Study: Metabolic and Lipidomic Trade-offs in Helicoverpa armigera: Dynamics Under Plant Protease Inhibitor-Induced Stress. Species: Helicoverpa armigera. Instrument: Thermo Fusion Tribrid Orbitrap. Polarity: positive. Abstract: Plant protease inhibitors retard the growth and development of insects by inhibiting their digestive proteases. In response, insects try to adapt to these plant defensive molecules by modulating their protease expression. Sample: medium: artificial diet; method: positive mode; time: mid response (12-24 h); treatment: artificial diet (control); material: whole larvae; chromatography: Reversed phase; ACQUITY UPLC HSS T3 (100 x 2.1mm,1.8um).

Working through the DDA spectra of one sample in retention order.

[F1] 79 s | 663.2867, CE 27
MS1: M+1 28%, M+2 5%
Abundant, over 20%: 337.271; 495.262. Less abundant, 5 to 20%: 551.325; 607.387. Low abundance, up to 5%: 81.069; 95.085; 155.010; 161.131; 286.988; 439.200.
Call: No annotation.

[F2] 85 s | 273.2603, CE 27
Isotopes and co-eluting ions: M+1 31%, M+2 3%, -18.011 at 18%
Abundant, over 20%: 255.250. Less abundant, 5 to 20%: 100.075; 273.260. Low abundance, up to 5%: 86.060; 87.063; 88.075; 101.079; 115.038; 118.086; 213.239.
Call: Unknown.

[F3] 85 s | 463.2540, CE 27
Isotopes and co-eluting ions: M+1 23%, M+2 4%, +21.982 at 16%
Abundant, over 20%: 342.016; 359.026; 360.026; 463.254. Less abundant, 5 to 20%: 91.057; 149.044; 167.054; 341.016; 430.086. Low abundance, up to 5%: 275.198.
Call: Not annotated.

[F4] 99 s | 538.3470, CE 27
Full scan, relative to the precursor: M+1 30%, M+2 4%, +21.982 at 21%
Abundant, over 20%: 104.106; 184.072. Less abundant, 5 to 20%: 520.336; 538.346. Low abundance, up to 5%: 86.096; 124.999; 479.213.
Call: Unknown.

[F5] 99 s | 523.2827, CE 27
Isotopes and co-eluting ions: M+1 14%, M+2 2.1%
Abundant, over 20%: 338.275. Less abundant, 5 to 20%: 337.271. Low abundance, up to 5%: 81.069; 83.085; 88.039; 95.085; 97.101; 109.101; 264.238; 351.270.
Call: No confident match or formula.

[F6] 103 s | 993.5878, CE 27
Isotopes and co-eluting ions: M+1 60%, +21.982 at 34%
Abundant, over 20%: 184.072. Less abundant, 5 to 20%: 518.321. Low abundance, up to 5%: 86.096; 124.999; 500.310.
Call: Unassigned.

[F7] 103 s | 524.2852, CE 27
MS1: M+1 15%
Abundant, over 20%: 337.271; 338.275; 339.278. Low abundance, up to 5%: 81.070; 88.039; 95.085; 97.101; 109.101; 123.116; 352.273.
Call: No annotation.

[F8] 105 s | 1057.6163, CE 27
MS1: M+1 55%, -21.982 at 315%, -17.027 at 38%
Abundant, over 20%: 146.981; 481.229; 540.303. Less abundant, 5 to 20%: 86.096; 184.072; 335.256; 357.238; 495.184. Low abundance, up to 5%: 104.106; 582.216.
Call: Not annotated.

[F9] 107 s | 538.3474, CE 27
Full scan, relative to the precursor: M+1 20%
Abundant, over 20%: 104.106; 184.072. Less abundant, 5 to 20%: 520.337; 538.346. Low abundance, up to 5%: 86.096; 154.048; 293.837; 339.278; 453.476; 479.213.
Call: [M+H]+ of LPC 18:1;O, C26H52NO8P. (p = 0.90).
Annotated peaks: 538.346 = precursor; 520.337 = C26H51NO7P+; 184.072 = C5H15NO4P+; 104.106 = C5H14NO+

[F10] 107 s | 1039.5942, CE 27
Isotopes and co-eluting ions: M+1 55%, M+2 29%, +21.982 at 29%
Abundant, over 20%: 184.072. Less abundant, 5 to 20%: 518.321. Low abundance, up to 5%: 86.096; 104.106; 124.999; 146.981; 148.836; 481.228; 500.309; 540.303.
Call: Unknown.

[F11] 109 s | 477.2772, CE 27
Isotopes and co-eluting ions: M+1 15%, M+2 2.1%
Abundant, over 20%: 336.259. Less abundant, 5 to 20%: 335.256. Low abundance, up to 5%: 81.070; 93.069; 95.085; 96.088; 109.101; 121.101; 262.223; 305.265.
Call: Not annotated.

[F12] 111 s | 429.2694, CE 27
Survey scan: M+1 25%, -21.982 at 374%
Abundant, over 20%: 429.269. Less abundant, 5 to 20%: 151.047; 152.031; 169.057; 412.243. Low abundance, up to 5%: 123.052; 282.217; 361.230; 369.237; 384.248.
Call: No confident match or formula.

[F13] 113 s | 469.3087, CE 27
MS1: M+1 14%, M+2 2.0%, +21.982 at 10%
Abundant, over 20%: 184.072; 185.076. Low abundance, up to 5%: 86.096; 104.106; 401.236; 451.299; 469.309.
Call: Unknown.

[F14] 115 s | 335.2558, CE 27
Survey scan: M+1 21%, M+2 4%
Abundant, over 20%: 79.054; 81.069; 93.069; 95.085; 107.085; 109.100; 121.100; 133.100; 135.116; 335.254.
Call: The ion is C19H36NaO3+. Another ion of the same compound would help confirm this. (p = 0.96).
Annotated peaks: 335.254 = precursor; 135.116 = C10H15+; 133.100 = C10H13+; 121.100 = C9H13+; 109.100 = C8H13+; 107.085 = C8H11+; 95.085 = C7H11+; 93.069 = C7H9+; 81.069 = C6H9+; 79.054 = C6H7+

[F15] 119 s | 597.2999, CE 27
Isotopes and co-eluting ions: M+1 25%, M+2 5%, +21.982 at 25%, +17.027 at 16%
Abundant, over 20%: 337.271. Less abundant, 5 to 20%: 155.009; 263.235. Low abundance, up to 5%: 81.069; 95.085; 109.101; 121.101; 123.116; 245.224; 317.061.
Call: No annotation.

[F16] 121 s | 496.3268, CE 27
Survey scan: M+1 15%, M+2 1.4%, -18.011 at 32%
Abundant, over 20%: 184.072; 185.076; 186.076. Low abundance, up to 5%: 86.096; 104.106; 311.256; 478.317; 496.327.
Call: Unknown.

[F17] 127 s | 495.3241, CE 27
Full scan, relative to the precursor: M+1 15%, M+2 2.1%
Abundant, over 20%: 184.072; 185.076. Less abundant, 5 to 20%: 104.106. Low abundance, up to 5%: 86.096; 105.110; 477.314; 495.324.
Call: Unknown.

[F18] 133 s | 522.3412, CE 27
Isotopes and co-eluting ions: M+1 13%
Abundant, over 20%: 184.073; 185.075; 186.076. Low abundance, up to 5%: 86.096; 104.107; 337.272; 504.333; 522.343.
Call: Unknown.

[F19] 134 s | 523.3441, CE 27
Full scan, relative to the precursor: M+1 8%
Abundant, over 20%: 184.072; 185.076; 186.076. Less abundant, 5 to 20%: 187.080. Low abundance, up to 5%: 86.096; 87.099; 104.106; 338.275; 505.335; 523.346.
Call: Not annotated.

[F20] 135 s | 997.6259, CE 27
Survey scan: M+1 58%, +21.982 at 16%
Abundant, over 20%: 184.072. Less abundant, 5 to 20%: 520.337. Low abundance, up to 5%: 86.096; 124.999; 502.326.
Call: No confident match or formula.

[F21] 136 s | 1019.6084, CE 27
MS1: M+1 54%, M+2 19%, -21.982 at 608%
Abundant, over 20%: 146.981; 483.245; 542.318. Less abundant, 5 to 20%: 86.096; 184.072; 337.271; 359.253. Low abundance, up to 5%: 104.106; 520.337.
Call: No confident match or formula.

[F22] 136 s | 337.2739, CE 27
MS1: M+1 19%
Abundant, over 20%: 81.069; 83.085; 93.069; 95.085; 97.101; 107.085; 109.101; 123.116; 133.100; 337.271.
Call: The ion is C21H37O3+. (p = 1.00).
Annotated peaks: 337.271 = precursor; 133.100 = C10H13+; 123.116 = C9H15+; 109.101 = C8H13+; 107.085 = C8H11+; 97.101 = C7H13+; 95.085 = C7H11+; 93.069 = C7H9+; 83.085 = C6H11+; 81.069 = C6H9+

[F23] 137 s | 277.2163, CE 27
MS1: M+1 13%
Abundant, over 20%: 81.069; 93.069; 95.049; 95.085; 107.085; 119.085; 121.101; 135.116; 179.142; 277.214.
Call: The ion is C18H29O2+. (p = 1.00).
Annotated peaks: 277.214 = precursor; 179.142 = C12H19O+; 135.116 = C10H15+; 121.101 = C9H13+; 119.085 = C9H11+; 107.085 = C8H11+; 95.085 = C7H11+; 95.049 = C6H7O+; 93.069 = C7H9+; 81.069 = C6H9+

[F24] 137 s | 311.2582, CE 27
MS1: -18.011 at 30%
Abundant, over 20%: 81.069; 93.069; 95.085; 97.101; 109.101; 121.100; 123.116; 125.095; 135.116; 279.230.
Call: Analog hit: FA 18:2;O | [M+H]+ | delta +14.0157 | +CH2. So [M+H]+ of C19H34O3. The formula is firmer than the structure.
Annotated peaks: 279.230 = C18H31O2+; 135.116 = C10H15+; 125.095 = C8H13O+; 123.116 = C9H15+; 121.100 = C9H13+; 109.101 = C8H13+; 97.101 = C7H13+; 95.085 = C7H11+; 93.069 = C7H9+; 81.069 = C6H9+

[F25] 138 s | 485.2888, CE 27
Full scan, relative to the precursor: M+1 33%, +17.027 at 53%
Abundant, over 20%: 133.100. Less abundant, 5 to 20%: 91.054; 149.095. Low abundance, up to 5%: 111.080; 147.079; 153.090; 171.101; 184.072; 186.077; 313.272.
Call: C29H40O6, [M+H]+: CCCc1ccc(C2OC(C(O)CO)C3OC(c4ccc(CCC)cc4)OC(CCC)C3O2)cc1 or an isomer (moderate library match). Compound class: Benzene and substituted derivatives.
Annotated peaks: 153.090 = C9H13O2+; 149.095 = C10H13O+; 147.079 = C10H11O+; 133.100 = C10H13+; 111.080 = C7H11O+; 91.054 = C7H7+

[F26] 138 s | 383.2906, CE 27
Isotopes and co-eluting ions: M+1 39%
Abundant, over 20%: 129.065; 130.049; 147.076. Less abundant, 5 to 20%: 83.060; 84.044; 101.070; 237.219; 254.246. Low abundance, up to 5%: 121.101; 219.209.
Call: FA 16:1 amide of glutamine, C21H38N2O4, [M+H]+ (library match). (N-acyl amide).
Annotated peaks: 254.246 = C16H32NO+; 237.219 = C16H29O+; 219.209 = C16H27+; 147.076 = C5H11N2O3+; 130.049 = C5H8NO3+; 129.065 = C5H9N2O2+; 121.101 = C9H13+; 101.070 = C4H9N2O+; 84.044 = C4H6NO+; 83.060 = C4H7N2+

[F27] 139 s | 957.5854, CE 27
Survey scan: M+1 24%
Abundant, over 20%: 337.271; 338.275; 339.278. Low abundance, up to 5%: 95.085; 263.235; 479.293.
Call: Unknown.

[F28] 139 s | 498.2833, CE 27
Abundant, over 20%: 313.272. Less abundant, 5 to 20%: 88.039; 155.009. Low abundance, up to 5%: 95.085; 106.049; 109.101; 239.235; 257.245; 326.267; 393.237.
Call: The ion is C22H45NO9P+. Class: Glycerophospholipids. (p = 1.00).
Annotated peaks: 326.267 = C19H36NO3+; 313.272 = C19H37O3+; 155.009 = C3H8O5P+; 88.039 = C3H6NO2+

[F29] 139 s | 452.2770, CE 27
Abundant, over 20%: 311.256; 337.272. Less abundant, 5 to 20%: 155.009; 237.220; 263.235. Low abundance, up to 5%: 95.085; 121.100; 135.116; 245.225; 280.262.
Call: [M+H]+ of LPE 16:1, C21H42NO7P (rule-based lipid annotation). The chain is known only by its carbons and double bonds.
Annotated peaks: 311.256 = C19H35O3+; 263.235 = C18H31O+; 237.220 = C16H29O+; 155.009 = C3H8O5P+; 135.116 = C10H15+; 121.100 = C9H13+

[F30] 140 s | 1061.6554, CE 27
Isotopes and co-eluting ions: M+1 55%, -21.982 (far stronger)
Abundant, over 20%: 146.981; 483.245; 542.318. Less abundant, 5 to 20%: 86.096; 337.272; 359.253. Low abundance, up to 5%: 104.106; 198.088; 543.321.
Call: The ion is C52H100N2NaO14P2+. Class: Glycerophospholipids. (p = 0.90).
Annotated peaks: 146.981 = C2H5NaO4P+; 86.096 = C5H12N+
